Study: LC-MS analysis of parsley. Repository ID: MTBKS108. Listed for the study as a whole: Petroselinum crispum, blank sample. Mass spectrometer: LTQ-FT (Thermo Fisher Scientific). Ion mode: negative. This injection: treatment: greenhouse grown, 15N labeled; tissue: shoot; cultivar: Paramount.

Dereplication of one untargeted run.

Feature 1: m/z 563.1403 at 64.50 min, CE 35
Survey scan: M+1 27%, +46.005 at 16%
269.0884   100% = C9H17O9-, 431.1378   20%
Assignment: Composition C26H27O14-; not identified further.
Chance of each structure for C25H26O12 [M+HCOO]-: 0.30 6'-Malonyl-3-Glu Medicarpin (NMR), COc1ccc2c(c1)OC1c3ccc(OC4OC(COC(=O)CC(=O)O)C(O)C(O)C4O)cc3OCC21 | 0.70 not listed

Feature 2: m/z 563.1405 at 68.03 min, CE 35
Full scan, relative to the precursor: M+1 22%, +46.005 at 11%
269.0310   100% = C11H9O8-, 431.2553   23%, 311.1564   4%
Assignment: Composition C26H27O14-; not identified further.

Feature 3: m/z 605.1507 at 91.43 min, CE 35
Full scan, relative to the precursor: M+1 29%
269.0658   100% = C12H13O7-, 563.2902   62%, 473.1440   33% = C24H25O10-, 545.2305   30%, 443.1523   6%, 311.2149   6%
Assignment: Composition C28H29O15-; not identified further.

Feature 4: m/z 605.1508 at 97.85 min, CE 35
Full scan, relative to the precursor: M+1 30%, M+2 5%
269.0600   100%, 563.1401   62% = C26H27O14- loss of C2H2O, 473.1077   30% = C23H21O11-, 545.2074   26%, 587.3221   6%, 443.1749   5%, 311.0974   4% = C11H19O10-
Assignment: Tentative composition C28H29O15-.
